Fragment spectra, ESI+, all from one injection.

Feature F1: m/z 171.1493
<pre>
	83.0857 (14) (C6H11+)
	89.0710 (78) (C3H9N2O+)
	137.9368 (2)
	163.8970 (4)
	168.9384 (3)
	171.1492 (100) (C9H19N2O+ (precursor))
</pre>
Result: Ion C9H19N2O+, likely [M+H]+ of C9H18N2O; structure open. RT 0.2 min.

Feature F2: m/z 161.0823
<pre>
	79.0294 (11) (C4H3N2+)
	80.0497 (2)
	92.0494 (8) (C6H6N+)
	93.0448 (50) (C5H5N2+)
	94.0401 (2)
	94.0527 (4)
	95.0604 (20) (C5H7N2+)
	96.0444 (24)
	105.0447 (2)
	107.0603 (5) (C6H7N2+)
	108.0554 (6) (C5H6N3+)
	111.0553 (8)
	119.0604 (20) (C7H7N2+)
	120.0557 (88) (C6H6N3+)
	121.0636 (24) (C6H7N3+•)
	134.0713 (16) (C7H8N3+)
	136.0507 (2)
	161.0823 (100) (C8H9N4+ (precursor))
</pre>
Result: The ion is C8H9N4+. RT 0.4 min.

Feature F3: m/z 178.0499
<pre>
	79.0541 (5) (C6H7+)
	88.0212 (3)
	91.0542 (14) (C7H7+)
	95.0491 (23) (C6H7O+)
	113.9635 (4)
	119.0490 (42) (C8H7O+)
	122.0598 (12) (C7H8NO+)
	134.0601 (12) (C8H8NO+)
	135.0316 (7)
	147.0929 (3)
	150.0550 (100) (C8H8NO2+)
	154.9416 (7)
	172.9529 (28)
	178.0493 (35) (C9H8NO3+ (precursor))
</pre>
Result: The ion is C9H8NO3+. RT 0.5 min.

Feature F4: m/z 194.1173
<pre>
	107.0490 (4) (C7H7O+)
	121.0648 (25) (C8H9O+)
	124.9996 (2)
	135.0441 (53) (C8H7O2+)
	166.0489 (1)
	170.9135 (1)
	170.9724 (1)
	176.1181 (5)
	188.9247 (4)
	194.1170 (100) (C11H16NO2+ (precursor))
</pre>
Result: The ion is C11H16NO2+. RT 0.5 min.

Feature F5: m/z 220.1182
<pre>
	85.0648 (8) (C5H9O+)
	87.0802 (3) (C5H11O+)
	90.0549 (100) (C3H8NO2+)
	95.0491 (4) (C6H7O+)
	98.0236 (7) (C4H4NO2+)
	103.0753 (7) (C5H11O2+)
	116.0343 (17) (C4H6NO3+)
	124.0758 (14) (C7H10NO+)
	142.0862 (8) (C7H12NO2+)
	166.0864 (4) (C9H12NO2+)
	174.1124 (5) (C8H16NO3+)
	184.0968 (31) (C9H14NO3+)
	202.1073 (36) (C9H16NO4+)
	220.1182 (41) (C9H18NO5+ (precursor))
</pre>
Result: Putatively pantothenic acid (C9H17NO5, [M+H]+): CC(C)(CO)C(O)C(=O)NCCC(=O)O. RT 0.6 min.

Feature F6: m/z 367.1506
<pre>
	101.8695 (5)
	130.0649 (25) (C9H8N+)
	144.0807 (59) (C10H10N+)
	146.0596 (46) (C9H8NO+)
	156.0809 (55) (C11H10N+)
	168.0811 (14) (C12H10N+)
	170.0594 (7) (C11H8NO+)
	183.0920 (6) (C12H11N2+)
	186.0916 (7) (C12H12NO+)
	188.0706 (92) (C11H10NO2+)
	202.0860 (25) (C12H12NO2+)
	218.0661 (12) (C8H12NO6+)
	229.0971 (100) (C13H13N2O2+)
	230.0822 (8) (C13H12NO3+)
	258.1114 (42) (C15H16NO3+)
	276.1221 (27) (C15H18NO4+)
	303.1343 (11) (C16H19N2O4+)
	331.1289 (33)
	332.1136 (54) (C17H18NO6+)
	338.9233 (6)
	349.1386 (43)
	351.7034 (7)
</pre>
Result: [M+H]+ of C17H22N2O7. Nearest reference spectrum 1-beta-D-Glucopyranosyl-L-tryptophan, C(c1cn(C2OC(CO)C(O)C(O)C2O)c2ccccc12)C(N)C(=O)O; the fit is partial, so an isomer is as likely. RT 1.0 min.

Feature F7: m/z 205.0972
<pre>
	118.0650 (9) (C8H8N+)
	132.0807 (4) (C9H10N+)
	144.0808 (12) (C10H10N+)
	146.0600 (77) (C9H8NO+)
	159.0917 (8) (C10H11N2+)
	170.0599 (4) (C11H8NO+)
	188.0705 (100) (C11H10NO2+)
</pre>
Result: Putatively Tryptophan (C11H12N2O2, [M+H]+): NC(Cc1c[nH]c2ccccc12)C(=O)O The spectrum does not separate it from O=C(O)CNCc1c[nH]c2ccccc12. RT 1.1 min.

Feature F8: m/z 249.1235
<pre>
	81.0338 (11) (C5H5O+)
	82.0654 (46) (C5H8N+)
	85.0286 (13) (C4H5O2+)
	87.0081 (6) (C3H3O3+)
	97.0650 (10) (C6H9O+)
	109.0289 (8) (C6H5O2+)
	115.0759 (9) (C6H11O2+)
	127.0391 (8) (C6H7O3+)
	152.0708 (99) (C8H10NO2+)
	170.1162 (7)
	190.0862 (9) (C11H12NO2+)
	192.1025 (51) (C11H14NO2+)
	200.8286 (8)
	204.1028 (13) (C12H14NO2+)
	221.1288 (69) (C12H17N2O2+)
	249.1224 (100) (C13H17N2O3+ (precursor))
</pre>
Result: Ion C13H17N2O3+, likely [M+H]+ of C13H16N2O3; structure open. RT 1.2 min.

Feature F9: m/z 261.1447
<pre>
	84.0445 (35) (C4H6NO+)
	86.0965 (100) (C5H12N+)
	130.0501 (26) (C5H8NO3+)
	132.1019 (94) (C6H14NO2+)
	198.1126 (28) (C10H16NO3+)
	198.1289 (5)
	207.2334 (6)
	237.9091 (6)
	244.1183 (10) (C11H18NO5+)
	261.1452 (8) (C11H21N2O5+ (precursor))
</pre>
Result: Level 2: gamma-Glutamylleucine | C11H20N2O5 | [M+H]+ | CC(C)CC(N=C(O)CCC(N)C(=O)O)C(=O)O Regioisomers cannot be ruled out by MS2. RT 1.3 min.

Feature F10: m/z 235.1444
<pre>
	89.1074 (9) (C4H13N2+)
	115.0865 (2)
	119.0493 (4) (C8H7O+)
	147.0441 (100) (C9H7O2+)
	218.1178 (22) (C13H16NO2+)
	235.1443 (18) (C13H19N2O2+ (precursor))
</pre>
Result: Formula C13H18N2O2, ion [M+H]+. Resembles Coumaroyl putrescin (c1cc(O)ccc1C=CC(=O)NCCCCN) but not peak for peak; possibly an isomer. RT 1.4 min.

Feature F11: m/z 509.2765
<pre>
	84.0810 (8) (C5H10N+)
	112.1120 (30) (C7H14N+)
	129.1386 (40) (C7H17N2+)
	155.1180 (4) (C8H15N2O+)
	265.0486 (1)
	267.0630 (1)
	281.0785 (1)
	307.0603 (8) (C18H11O5+)
	363.1332 (1)
	364.1183 (29) (C21H18NO5+)
	381.1457 (1)
	421.1719 (1)
	435.1919 (16) (C25H27N2O5+)
	452.2182 (2)
	492.2501 (10) (C28H34N3O5+)
	509.2758 (100) (C28H37N4O5+ (precursor))
</pre>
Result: Ion C28H37N4O5+, likely [M+H]+ of C28H36N4O5; structure open. RT 1.5 min.

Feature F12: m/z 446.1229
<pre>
	104.0409 (3)
	129.0660 (4) (C5H9N2O2+)
	130.0499 (13) (C5H8NO3+)
	139.0392 (4)
	143.0162 (4)
	171.0112 (100) (C7H7O3S+)
	179.0160 (18) (C9H7O2S+)
	197.0265 (18) (C9H9O3S+)
	300.0529 (6) (C12H14NO6S+)
	317.0804 (15) (C12H17N2O6S+)
	371.0922 (5) (C15H19N2O7S+)
</pre>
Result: Ion C17H24N3O9S+, likely [M+H]+ of C17H23N3O9S; structure open. RT 1.5 min.
Candidates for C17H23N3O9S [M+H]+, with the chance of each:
  COc1cc(O)cc(SCC(NC(=O)CCC(N)C(=O)O)C(=O)NCC(=O)O)c1O 0.07
  Cc1c(O)cc(O)c(O)c1SCC(NC(=O)CCC(N)C(=O)O)C(=O)NCC(=O)O (in silico) 0.04
  Cc1cc(O)c(O)c(O)c1SCC(NC(=O)CCC(N)C(=O)O)C(=O)NCC(=O)O (in silico) 0.04
  Cc1c(SCC(NC(=O)CCC(N)C(=O)O)C(=O)NCC(=O)O)cc(O)c(O)c1O (in silico) 0.03
  something else 0.82

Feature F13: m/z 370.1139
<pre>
	85.0285 (12) (C4H5O2+)
	97.0285 (3)
	138.0555 (2)
	162.0551 (100) (C9H8NO2+)
	190.0500 (31) (C10H8NO3+)
	204.0656 (2)
	208.0606 (42) (C10H10NO4+)
</pre>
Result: Tentative composition C16H20NO9+. RT 1.5 min.

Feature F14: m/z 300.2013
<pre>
	89.0598 (100) (C4H9O2+)
	133.0860 (70) (C6H13O3+)
	177.1121 (20)
	195.1216 (4)
	203.0690 (3)
	211.8118 (3)
	283.1751 (49) (C12H27O7+)
</pre>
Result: C12H26O7, seen as [M+NH4]+; assigned to Hexaethylene glycol, OCCOCCOCCOCCOCCOCCO. RT 1.6 min.
Candidates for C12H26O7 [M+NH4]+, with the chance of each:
  Hexaethylene glycol, OCCOCCOCCOCCOCCOCCO 0.94
  something else 0.06

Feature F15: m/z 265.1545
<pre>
	89.1073 (4)
	145.0284 (22) (C9H5O2+)
	177.0547 (100) (C10H9O3+ feruloyl acylium)
	248.1280 (7) (C14H18NO3+)
	265.1544 (16) (C14H21N2O3+ (precursor))
</pre>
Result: C14H20N2O3, seen as [M+H]+; assigned to Feruloylputrescine, COc1cc(C=CC(=O)NCCCCN)ccc1O. RT 1.7 min.
Candidates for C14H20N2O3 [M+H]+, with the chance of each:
  Feruloylputrescine, COc1cc(C=CC(=O)NCCCCN)ccc1O 0.99
  something else 0.01

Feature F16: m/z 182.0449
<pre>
	80.0496 (20) (C5H6N+)
	108.0445 (4)
	136.0394 (17) (C7H6NO2+)
	164.0342 (100) (C8H6NO3+)
</pre>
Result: Ion C8H8NO4+, likely [M+H]+ of C8H7NO4; structure open. RT 1.7 min.
Candidates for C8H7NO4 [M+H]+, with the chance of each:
  4-aminophthalic acid, Nc1ccc(C(=O)O)c(C(=O)O)c1 0.15
  DIBOA, O=C1C(O)Oc2ccccc2N1O 0.14
  something else 0.71

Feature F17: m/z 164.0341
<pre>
	80.0496 (61) (C5H6N+)
	108.0444 (8) (C6H6NO+)
	111.0441 (2)
	136.0393 (40) (C7H6NO2+)
	140.9822 (3)
	164.0342 (100) (C8H6NO3+ (precursor))
</pre>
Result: The ion is C8H6NO3+. RT 1.7 min.

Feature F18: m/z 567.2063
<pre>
	85.0285 (4)
	127.0381 (5) (C6H7O3+)
	178.0496 (7) (C9H8NO3+)
	180.0652 (8) (C9H10NO3+)
	196.0609 (9) (C9H10NO4+)
	197.0637 (8)
	208.0606 (100) (C10H10NO4+)
	215.1441 (4) (C15H19O+)
	224.0562 (22) (C10H10NO5+)
	225.0584 (16)
	226.0721 (28) (C10H12NO5+)
	387.1178 (8) (C19H19N2O7+)
	499.6711 (5)
</pre>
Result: Ion C22H35N2O15+, likely [M+NH4]+ of C22H31NO15; structure open. RT 1.8 min.
Candidates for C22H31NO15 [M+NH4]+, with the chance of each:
  COc1ccc2c(c1)OC(OC1OC(CO)C(O)C(OC3OC(CO)C(O)C(O)C3O)C1O)C(=O)N2OC (in silico) 0.11
  something else 0.89

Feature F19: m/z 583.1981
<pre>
	85.0284 (6) (C4H5O2+)
	127.0389 (2)
	137.0471 (4)
	145.0494 (4)
	153.0543 (4) (C8H9O3+)
	181.0368 (11) (C8H7NO4+•)
	196.0603 (58) (C9H10NO4+)
	224.0554 (100) (C10H10NO5+)
	225.0631 (2)
	242.0657 (33) (C10H12NO6+)
</pre>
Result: Ion C22H35N2O16+, likely [M+NH4]+ of C22H31NO16; structure open. RT 1.8 min.

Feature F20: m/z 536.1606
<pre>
	85.0284 (10) (C4H5O2+)
	95.0491 (3)
	97.0283 (3)
	110.0600 (5) (C6H8NO+)
	122.0600 (3)
	123.0439 (4)
	127.0389 (4)
	138.0548 (4) (C7H8NO2+)
	145.0495 (5) (C6H9O4+)
	166.0498 (84) (C8H8NO3+)
	194.0447 (100) (C9H8NO4+)
	212.0553 (26) (C9H10NO5+)
</pre>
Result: The ion is C21H30NO15+. RT 1.8 min.

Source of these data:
Species: Zea mays, Bacillus subtilis
Mass spectrometer: Q-Exactive
Preparation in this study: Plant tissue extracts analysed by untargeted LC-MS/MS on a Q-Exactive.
Sample metadata: time: time point T2; material: root
Study: Corn Time Laps II
